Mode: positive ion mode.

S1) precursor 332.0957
314.0845: 1.000 (C11H17NNaO8+ (H2O lost)), 332.0948: 0.768 (C11H19NNaO9+ (precursor)), 164.9227: 0.409, 96.9223: 0.270, 214.0062: 0.255, 80.9484: 0.200, 98.9205: 0.196, 296.0737: 0.159, 272.0737: 0.157 (C9H15NNaO7+ (C2H4O2 lost)), 315.0935: 0.151, 164.0317: 0.145 (C6H7NNaO3+ (C5H12O6 lost)), 82.9455: 0.127, 226.0685: 0.121 (C8H13NNaO5+ (C3H6O4 lost)), 180.8970: 0.118, 143.0333: 0.107 (C6H7O4+ (C5H12NNaO5 lost)), 112.8973: 0.099, 199.9909: 0.098, 211.0573: 0.088 (C8H12NaO5+ (C3H7NO4 lost))
Annotation: Likely formula C11H19NO9 ([M+Na]+, ion C11H19NNaO9+). Likely class: Organooxygen compounds. tR 0.4 min.
Candidates for C11H19NO9 [M+Na]+, with the chance of each: N-acetylneuraminate, CC(=O)NC1C(O)CC(O)(C(=O)O)OC1C(O)C(O)CO 12%; Aceneuramic acid, CC(=O)NC(C(O)CC(=O)C(=O)O)C(O)C(O)C(O)CO 7%; CC(=O)NC(O)(CC(=O)C(=O)O)CC(O)C(O)C(O)CO 4%; not listed 77%

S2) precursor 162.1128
162.1124: 1.000 (C7H16NO3+ (precursor)), 103.0393: 0.248 (C4H7O3+ (C3H9N lost)), 102.0917: 0.069 (C5H12NO+ (C2H4O2 lost)), 85.0289: 0.053 (C4H5O2+ (C3H11NO lost)), 120.0034: 0.045, 119.0605: 0.031, 120.0657: 0.027 (C4H10NO3+ (C3H6 lost)), 100.0761: 0.018 (C5H10NO+ (C2H6O2 lost)), 84.0449: 0.016 (C4H6NO+ (C3H10O2 lost)), 102.0554: 0.016 (C4H8NO2+ (C3H8O lost)), 116.0710: 0.015 (C5H10NO2+ (C2H6O lost)), 139.0020: 0.011, 104.0424: 0.010, 100.0249: 0.010, 157.0034: 0.010, 84.0811: 0.010 (C5H10N+ (C2H6O3 lost))
Annotation: Ion formula C7H16NO3+; adduct and structure open. tR 0.4 min.

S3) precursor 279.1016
150.0583: 1.000 (C5H12NO2S+ (C5H7NO3 lost)), 104.0533: 0.783 (C4H10NS+ (C6H9NO5 lost)), 133.0319: 0.704 (C5H9O2S+ (C5H10N2O3 lost)), 136.0757: 0.527 (C8H10NO+ (C2H9NO4S lost)), 84.0450: 0.440 (C4H6NO+ (C6H13NO4S lost)), 116.0709: 0.391 (C5H10NO2+ (C5H9NO3S lost)), 219.0763: 0.365, 130.1592: 0.350, 120.0809: 0.288 (C8H10N+ (C2H9NO5S lost)), 130.0500: 0.219 (C5H8NO3+ (C5H11NO2S lost)), 279.1038: 0.153 (C10H19N2O5S+ (precursor)), 237.0872: 0.140, 100.1125: 0.130 (C6H14N+ (C4H5NO5S lost)), 233.0694: 0.128, 149.0235: 0.121 (C8H5O3+ (C2H14N2O2S lost)), 193.1001: 0.116 (C7H17N2O2S+ (C3H2O3 lost)), 89.0603: 0.105 (C4H9O2+ (C6H10N2O3S lost)), 216.0688: 0.099 (C9H14NO3S+ (CH5NO2 lost))
Annotation: Likely formula C10H18N2O5S ([M+H]+, ion C10H19N2O5S+). Likely class: Carboxylic acids and derivatives. tR 0.6 min.
Candidates for C10H18N2O5S [M+H]+, with the chance of each: gamma-Glutamylmethionine, CSCCC(NC(=O)CCC(N)C(=O)O)C(=O)O 11%; not listed 89%

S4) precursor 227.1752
227.1753: 1.000 (C12H23N2O2+ (precursor)), 183.1129: 0.375 (C9H15N2O2+ (C3H8 lost)), 209.1648: 0.266 (C12H21N2O+ (H2O lost)), 84.0450: 0.234 (C4H6NO+ (C8H17NO lost)), 96.0823: 0.214, 118.0865: 0.191 (C5H12NO2+ (C7H11N lost)), 114.0917: 0.171 (C6H12NO+ (C6H11NO lost)), 116.0709: 0.167 (C5H10NO2+ (C7H13N lost)), 86.0970: 0.096 (C5H12N+ (C7H11NO2 lost)), 155.0703: 0.058, 205.0558: 0.042, 113.1089: 0.038, 155.1177: 0.034 (C8H15N2O+ (C4H8O lost)), 210.1884: 0.032, 138.0917: 0.030 (C8H12NO+ (C4H11NO lost)), 210.1703: 0.029, 90.9781: 0.026, 210.0631: 0.023
Annotation: Ion formula C12H23N2O2+; adduct and structure open. tR 0.8 min.

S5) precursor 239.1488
89.0602: 1.000 (C4H9O2+ (C6H14O4 lost)), 133.0859: 0.405, 239.1500: 0.083 (C10H23O6+ (precursor)), 197.0284: 0.063, 90.0636: 0.054, 134.0912: 0.044
Annotation: Ion formula C10H23O6+; adduct and structure open. Likely class: Organooxygen compounds. Possibly formed in the source. tR 0.9 min.

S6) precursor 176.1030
159.0764: 1.000 (C6H11N2O3+ (NH3 lost)), 113.0712: 0.621 (C5H9N2O+ (CH5NO2 lost)), 115.0869: 0.200 (C5H11N2O+ (CH3NO2 lost)), 116.0709: 0.194 (C5H10NO2+ (CH4N2O lost)), 114.0552: 0.128 (C5H8NO2+ (CH6N2O lost)), 119.0494: 0.108, 128.9508: 0.084, 146.9612: 0.077, 160.0802: 0.075, 114.0917: 0.047, 114.0745: 0.045
Annotation: Tentative: Citrulline (C6H13N3O3, [M+H]+), NC(=O)NCCCC(N)C(=O)O, or a close isomer. (Organic acids and derivatives / Carboxylic acids and derivatives). tR 0.9 min.

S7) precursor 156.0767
110.0715: 1.000 (C5H8N3+ histidine immonium), 125.0026: 0.281, 156.0767: 0.182 (C6H10N3O2+ (precursor)), 97.0080: 0.105, 106.9922: 0.098, 111.0749: 0.063, 95.0608: 0.060 (C5H7N2+ (CH3NO2 lost)), 149.0709: 0.051, 83.0609: 0.045 (C4H7N2+ (*Cc1c[nH]cn1))
Annotation: C6H9N3O2, seen as [M+H]+; assigned to histidine, NC(Cc1c[nH]cn1)C(=O)O. Likely class: Carboxylic acids and derivatives. tR 0.9 min.
Candidates for C6H9N3O2 [M+H]+, with the chance of each: histidine, NC(Cc1c[nH]cn1)C(=O)O 93%; not listed 7%

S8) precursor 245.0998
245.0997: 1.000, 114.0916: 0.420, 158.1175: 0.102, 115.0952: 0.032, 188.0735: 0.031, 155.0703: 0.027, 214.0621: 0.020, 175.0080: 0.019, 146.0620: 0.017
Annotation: Unknown. tR 1.2 min.

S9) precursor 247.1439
188.0706: 1.000 (C11H10NO2+ (C3H9N lost)), 85.0290: 0.509 (C4H5O2+ (C10H14N2 lost)), 146.0601: 0.501 (C9H8NO+ (C5H11NO lost)), 189.0741: 0.155, 114.0916: 0.094 (C6H12NO+ (C8H7NO lost)), 187.0968: 0.094, 231.0892: 0.094, 204.0799: 0.084, 247.1471: 0.075 (C14H19N2O2+ (precursor)), 144.0806: 0.065 (C10H10N+ (C4H9NO2 lost)), 111.0445: 0.059 (C6H7O2+ (C8H12N2 lost)), 192.0775: 0.056, 147.0638: 0.053, 129.0564: 0.042, 86.0333: 0.042, 118.0668: 0.042
Annotation: Ion formula C14H19N2O2+; adduct and structure open. tR 1.5 min.

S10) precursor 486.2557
229.1547: 1.000 (C11H21N2O3+), 102.0929: 0.429, 129.0662: 0.325 (C5H9N2O2+), 84.0458: 0.188, 230.1612: 0.147 (C9H20N5O2+), 102.0563: 0.113, 147.0772: 0.072 (C5H11N2O3+), 258.1109: 0.059, 86.0977: 0.058 (C5H12N+), 240.1011: 0.056, 229.1346: 0.053 (C14H17N2O+)
Annotation: Likely formula C21H35N5O8 ([M+H]+, ion C21H36N5O8+). tR 1.5 min.
Candidates for C21H35N5O8 [M+H]+, with the chance of each: CCC(C)C(NC(=O)C1CCCN1C(=O)C(CCC(N)=O)NC(=O)C(N)CCC(=O)O)C(=O)O (in silico) 5%; CC(C)CC(NC(=O)C1CCCN1C(=O)C(CCC(N)=O)NC(=O)C(N)CCC(=O)O)C(=O)O (in silico) 5%; not listed 90%

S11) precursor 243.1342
86.0970: 1.000 (C5H12N+ (C6H7NO4 lost)), 132.1020: 0.600 (C6H14NO2+ (C5H5NO2 lost)), 84.0449: 0.534 (C4H6NO+ (C7H13NO3 lost)), 197.1284: 0.476 (C10H17N2O2+ (CH2O2 lost)), 114.0916: 0.310 (C6H12NO+ (C5H7NO3 lost)), 243.1375: 0.095 (C11H19N2O4+ (precursor)), 158.1173: 0.075, 198.1320: 0.067, 129.0658: 0.065 (C5H9N2O2+ (C6H10O2 lost)), 141.0659: 0.060, 87.1001: 0.060, 155.0703: 0.056, 133.1051: 0.042
Annotation: Level 3: related to the [M+H]+ ion of Pyroglutamylvaline, CC(C)C(NC(=O)C1CCC(=O)N1)C(=O)O, with +CH2 (+14.0157 Da). That gives C11H18N2O4 ([M+H]+). Likely change: one more CH2 (methylated form or homolog). The scaffold is a hypothesis. tR 2.0 min.

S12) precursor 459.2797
89.0602: 1.000 (C4H9O2+ (*CCOCCO)), 133.0860: 0.617, 177.1120: 0.115 (C8H17O4+ (*CCOCCOCCOCCO)), 87.0446: 0.084 (C4H7O2+), 251.0798: 0.044
Annotation: C20H42O11, seen as [M+H]+; assigned to decaethylene glycol, OCCOCCOCCOCCOCCOCCOCCOCCOCCOCCO. Likely class: Organooxygen compounds. tR 2.4 min.
Candidates for C20H42O11 [M+H]+, with the chance of each: decaethylene glycol, OCCOCCOCCOCCOCCOCCOCCOCCOCCOCCO 90%; not listed 10%

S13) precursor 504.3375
89.0602: 1.000 (C4H9O2+), 133.0860: 0.891, 177.1121: 0.311 (C8H17O4+), 459.2795: 0.225 (C20H43O11+ (C2H7N lost)), 86.0970: 0.219, 87.0455: 0.119, 504.3363: 0.109 (C22H50NO11+ (precursor)), 84.0458: 0.084, 460.2895: 0.065, 110.0729: 0.065, 90.0645: 0.065, 84.0822: 0.063, 129.1040: 0.061, 221.1416: 0.060, 188.0733: 0.052, 272.1752: 0.049, 131.0718: 0.047
Annotation: Ion formula C22H50NO11+; adduct and structure open. Likely class: Organooxygen compounds. tR 2.4 min.

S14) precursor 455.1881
239.0887: 1.000 (C10H16NaO5+), 455.1883: 0.957 (C20H32NaO10+ (precursor)), 240.0921: 0.139
Annotation: Ion formula C20H32NaO10+; adduct and structure open. Likely class: Carboxylic acids and derivatives. Another ion of the same compound would help confirm this. tR 2.6 min.

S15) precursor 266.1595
111.0443: 1.000 (C6H7O2+ (C5H17NO4 lost)), 217.1069: 0.988 (C10H17O5+ (CH7NO lost)), 161.0807: 0.751 (C7H13O4+ (C4H11NO2 lost)), 143.0702: 0.668 (C7H11O3+ (C4H13NO3 lost)), 187.0964: 0.633 (C9H15O4+ (C2H9NO2 lost)), 115.0756: 0.612 (C6H11O2+ (C5H13NO4 lost)), 155.0702: 0.401, 173.0808: 0.385, 129.0547: 0.360 (C6H9O3+ (C5H15NO3 lost)), 153.0490: 0.173, 249.1328: 0.146 (C11H21O6+ (NH3 lost)), 218.1102: 0.141, 83.0497: 0.120 (C5H7O+ (C6H17NO5 lost)), 163.0277: 0.085, 97.0652: 0.085 (C6H9O+ (C5H15NO5 lost)), 188.0998: 0.082, 162.0841: 0.077, 99.0809: 0.077 (C6H11O+ (C5H13NO5 lost))
Annotation: Likely formula C11H20O6 ([M+NH4]+, ion C11H24NO6+). tR 2.6 min.
Candidates for C11H20O6 [M+NH4]+, with the chance of each: 6-O-[2-(2-hydroxyethoxy)ethyl] 1-O-methyl hexanedioate, COC(=O)CCCCC(=O)OCCOCCO (in silico) 15%; O=C(O)CCCCCC(=O)OCCOCCO (in silico) 3%; not listed 82%

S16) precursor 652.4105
89.0602: 1.000 (C4H9O2+), 133.0860: 0.639, 177.1121: 0.177 (C8H17O4+), 87.0446: 0.151 (C4H7O2+), 134.0894: 0.052, 131.0704: 0.045 (C6H11O3+), 90.0634: 0.040
Annotation: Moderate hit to HO-PEG14-OH, OCCOCCOCCOCCOCCOCCOCCOCCOCCOCCOCCOCCOCCOCCO; C28H58O15 as [M+NH4]+. The formula is firmer than the structure. tR 2.7 min.

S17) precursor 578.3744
103.0757: 1.000 (C5H11O2+), 89.0602: 0.945 (C4H9O2+), 133.0860: 0.630, 147.1015: 0.355 (C7H15O3+), 300.0864: 0.273, 177.1121: 0.173 (C8H17O4+), 193.0970: 0.132, 87.0446: 0.121 (C4H7O2+), 163.0276: 0.063, 104.0790: 0.057, 117.0912: 0.053 (C6H13O2+), 561.3483: 0.049 (C25H53O13+ (NH3 lost)), 90.0635: 0.046, 134.0893: 0.042
Annotation: Ion formula C25H56NO13+; adduct and structure open. Likely class: Organooxygen compounds. tR 2.8 min.

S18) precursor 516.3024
173.0808: 1.000, 155.0702: 0.628, 89.0602: 0.463 (C4H9O2+), 261.1330: 0.373 (C12H21O6+), 217.1069: 0.278 (C10H17O5+), 133.0860: 0.274, 111.0444: 0.137 (C6H7O2+), 305.1600: 0.113, 174.0867: 0.102, 103.0758: 0.100 (C5H11O2+), 481.2645: 0.099 (C22H41O11+ (H2O + NH3 lost)), 177.1123: 0.097 (C8H17O4+), 156.0760: 0.073, 129.0548: 0.068 (C6H9O3+), 393.2119: 0.066, 371.2279: 0.063 (C16H35O9+ (C6H11NO3 lost)), 262.1371: 0.058, 349.1866: 0.056
Annotation: Likely formula C22H42O12 ([M+NH4]+, ion C22H46NO12+). tR 2.9 min.
Candidates for C22H42O12 [M+NH4]+, with the chance of each: O=C(O)CCCCC(=O)OCCOCCOCCOCCOCCOCCOCCOCCO 30%; not listed 70%

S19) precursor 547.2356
547.2357: 1.000 (C23H40NaO13+ (precursor)), 103.0757: 0.135 (C5H11O2+), 89.0602: 0.103 (C4H9O2+), 133.0859: 0.073, 147.1015: 0.061 (C7H15O3+), 177.1121: 0.026 (C8H17O4+), 87.0446: 0.015 (C4H7O2+), 140.0698: 0.013, 86.0978: 0.009, 123.0933: 0.007, 117.0924: 0.007, 239.1519: 0.007, 473.2029: 0.007, 149.0724: 0.006, 110.0721: 0.006
Annotation: Likely formula C23H40O13 ([M+Na]+, ion C23H40NaO13+). Likely class: Glycerolipids. Another ion of the same compound would help confirm this. tR 3.2 min.

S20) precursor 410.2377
155.0701: 1.000, 173.0807: 0.676, 393.2113: 0.420 (C18H33O9+ (NH3 lost)), 217.1068: 0.362 (C10H17O5+ (C8H19NO4 lost)), 261.1329: 0.358 (C12H21O6+ (C6H15NO3 lost)), 111.0443: 0.198 (C6H7O2+), 305.1591: 0.175 (C14H25O7+ (C4H11NO2 lost)), 410.2378: 0.134 (C18H36NO9+ (precursor)), 89.0602: 0.130 (C4H9O2+), 394.2149: 0.105, 156.0736: 0.102, 174.0841: 0.068, 83.0496: 0.057 (C5H7O+), 262.1364: 0.056, 133.0859: 0.055, 349.1849: 0.054 (C16H29O8+ (C2H7NO lost)), 137.0596: 0.052 (C8H9O2+), 218.1102: 0.046
Annotation: Likely formula C18H32O9 ([M+NH4]+, ion C18H36NO9+). tR 3.3 min.
Candidates for C18H32O9 [M+NH4]+, with the chance of each: O=C1CCCCC(=O)OCCOCCOCCOCCOCCOCCO1 (in silico) 12%; not listed 88%

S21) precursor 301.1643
149.0961: 1.000 (C10H13O+ (C5H12O5 lost)), 173.0808: 0.745, 111.0443: 0.722 (C6H7O2+ (C9H18O4 lost)), 301.1642: 0.635 (C15H25O6+ (precursor)), 155.0701: 0.498, 283.1536: 0.278 (C15H23O5+ (H2O lost)), 121.1013: 0.221 (C9H13+ (C6H12O6 lost)), 177.0910: 0.203, 89.0238: 0.180 (C3H5O3+), 195.1014: 0.162 (C11H15O3+ (C4H10O3 lost)), 83.0497: 0.154 (C5H7O+), 129.0547: 0.154 (C6H9O3+ (C9H16O3 lost)), 239.1274: 0.149 (C13H19O4+ (C2H6O2 lost)), 133.1011: 0.136, 150.0994: 0.129, 151.1117: 0.128 (C10H15O+ (C5H10O5 lost)), 131.0856: 0.123 (C10H11+ (C5H14O6 lost)), 101.0601: 0.113 (C5H9O2+)
Annotation: Ion formula probably C15H25O6+. tR 3.5 min.

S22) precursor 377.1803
187.0963: 1.000 (C9H15O4+ (C8H14O5 lost)), 155.0702: 0.635, 217.1068: 0.537 (C10H17O5+ (C7H12O4 lost)), 173.0808: 0.519, 111.0443: 0.398 (C6H7O2+), 161.0807: 0.217 (C7H13O4+), 129.0547: 0.187 (C6H9O3+), 115.0755: 0.182 (C6H11O2+), 143.0702: 0.169 (C7H11O3+), 188.0997: 0.123, 83.0497: 0.090 (C5H7O+), 218.1103: 0.073, 156.0736: 0.062, 249.1329: 0.061 (C11H21O6+ (C6H8O3 lost)), 174.0842: 0.055, 103.0757: 0.051 (C5H11O2+), 101.0600: 0.049 (C5H9O2+)
Annotation: Likely formula C17H28O9 ([M+H]+, ion C17H29O9+). Likely class: Carboxylic acids and derivatives. tR 3.8 min.

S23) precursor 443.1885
443.1886: 1.000 (C19H32NaO10+ (precursor)), 103.0757: 0.144 (C5H11O2+), 147.1015: 0.041 (C7H15O3+), 89.0602: 0.023 (C4H9O2+), 133.0860: 0.015, 104.0790: 0.011, 123.0918: 0.011, 87.0445: 0.006 (C4H7O2+), 117.0912: 0.006 (C6H13O2+)
Annotation: Likely formula C19H32O10 ([M+Na]+, ion C19H32NaO10+). Likely class: Carboxylic acids and derivatives. Another ion of the same compound would help confirm this. tR 3.8 min.

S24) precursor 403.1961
155.0702: 1.000, 111.0443: 0.209 (C6H7O2+), 187.0964: 0.197 (C9H15O4+), 403.1954: 0.150 (C19H31O9+ (precursor)), 156.0736: 0.100, 83.0497: 0.096 (C5H7O+), 127.0755: 0.060 (C7H11O2+)
Annotation: Ion formula C19H31O9+; adduct and structure open. Another ion of the same compound would help confirm this. tR 3.8 min.

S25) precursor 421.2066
155.0702: 1.000, 187.0964: 0.904 (C9H15O4+), 111.0443: 0.438 (C6H7O2+), 217.1069: 0.364 (C10H17O5+), 173.0808: 0.283, 403.1958: 0.146 (C19H31O9+ (H2O lost)), 115.0756: 0.142 (C6H11O2+), 143.0702: 0.141 (C7H11O3+), 156.0736: 0.109, 83.0497: 0.104 (C5H7O+), 188.0997: 0.101, 129.0547: 0.081 (C6H9O3+), 161.0807: 0.078 (C7H13O4+), 261.1330: 0.063 (C12H21O6+ (C7H12O4 lost)), 389.1801: 0.059 (C18H29O9+ (CH4O lost)), 218.1103: 0.048, 103.0757: 0.046 (C5H11O2+), 127.0754: 0.044 (C7H11O2+)
Annotation: Likely formula C19H32O10 ([M+H]+, ion C19H33O10+). Likely class: Carboxylic acids and derivatives. tR 3.8 min.
Candidates for C19H32O10 [M+H]+, with the chance of each: COC(=O)CCCCC(=O)OCCOCCOC(=O)CCCCC(=O)OCCO (in silico) 13%; not listed 87%

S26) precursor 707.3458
707.3472: 1.000 (C31H56NaO16+ (precursor)), 103.0757: 0.169 (C5H11O2+), 89.0602: 0.086 (C4H9O2+), 375.1487: 0.072 (C13H27O12+), 147.1015: 0.052 (C7H15O3+), 133.0861: 0.043, 155.0701: 0.042, 251.0801: 0.038, 87.0446: 0.035 (C4H7O2+), 149.0729: 0.027, 375.6509: 0.025, 273.0638: 0.024, 117.0912: 0.016 (C6H13O2+), 173.0809: 0.015, 104.0793: 0.014, 473.2346: 0.014 (C21H38NaO10+), 547.2736: 0.013, 163.0298: 0.013
Annotation: Likely formula C31H56O16 ([M+Na]+, ion C31H56NaO16+). Likely class: Carboxylic acids and derivatives. Another ion of the same compound would help confirm this. tR 4.1 min.

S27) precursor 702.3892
155.0701: 1.000, 187.0963: 0.995 (C9H15O4+), 173.0807: 0.326, 261.1330: 0.289 (C12H21O6+), 89.0602: 0.240 (C4H9O2+), 111.0443: 0.218 (C6H7O2+), 403.1958: 0.200, 217.1068: 0.188 (C10H17O5+), 133.0859: 0.130, 103.0757: 0.103 (C5H11O2+), 156.0736: 0.102, 188.0997: 0.099, 129.0546: 0.095 (C6H9O3+), 87.0445: 0.079 (C4H7O2+), 115.0756: 0.061 (C6H11O2+), 83.0496: 0.059 (C5H7O+), 258.0931: 0.056 (C18H12NO+), 404.1988: 0.055
Annotation: Likely formula C31H56O16 ([M+NH4]+, ion C31H60NO16+). Likely class: Carboxylic acids and derivatives. tR 4.2 min.

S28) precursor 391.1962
187.0963: 1.000 (C9H15O4+), 155.0701: 0.436, 111.0443: 0.371 (C6H7O2+), 115.0755: 0.208 (C6H11O2+), 143.0702: 0.139 (C7H11O3+), 188.0997: 0.121, 129.0546: 0.093 (C6H9O3+), 161.0807: 0.082 (C7H13O4+), 83.0497: 0.075 (C5H7O+), 149.0233: 0.066 (C8H5O3+), 217.1068: 0.052 (C10H17O5+ (C8H14O4 lost)), 156.0736: 0.051
Annotation: Likely formula C18H30O9 ([M+H]+, ion C18H31O9+). Likely class: Carboxylic acids and derivatives. tR 4.6 min.
Candidates for C18H30O9 [M+H]+, with the chance of each: COC(=O)CCCCC(=O)OCCOCCOC(=O)CCCCC(=O)OC (in silico) 16%; CCCC(C(=O)OC)C(=O)OCCOCCOC(=O)C(CCC)C(=O)OC 8%; COC(=O)C(C(=O)OCCOCCOC(=O)C(C(=O)OC)C(C)C)C(C)C 5%; CCC(C)(C(=O)OC)C(=O)OCCOCCOC(=O)C(C)(CC)C(=O)OC 4%; not listed 67%

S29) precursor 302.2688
266.2476: 1.000 (C17H32NO+ (2 H2O lost)), 267.2510: 0.237, 236.2370: 0.206 (C16H30N+ (CH6O3 lost)), 264.2319: 0.143, 246.2215: 0.092, 95.0859: 0.086 (C7H11+), 248.2370: 0.076 (C17H30N+ (3 H2O lost)), 81.0704: 0.059 (C6H9+), 284.2581: 0.059 (C17H34NO2+ (H2O lost)), 109.1014: 0.052 (C8H13+ (C9H23NO3 lost)), 237.2406: 0.049, 82.0657: 0.044 (C5H8N+), 83.0861: 0.042 (C6H11+)
Annotation: Likely formula C17H35NO3 ([M+H]+, ion C17H36NO3+). tR 4.6 min.

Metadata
Source: Homo sapiens
Acquired on: Q Exactive
Preparation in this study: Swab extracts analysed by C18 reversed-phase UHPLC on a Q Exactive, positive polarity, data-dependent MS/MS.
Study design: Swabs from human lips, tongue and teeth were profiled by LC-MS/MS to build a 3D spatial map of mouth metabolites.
Method: C18 RP-UHPLC, Q Exactive, positive mode
Material: mouth swab
Title: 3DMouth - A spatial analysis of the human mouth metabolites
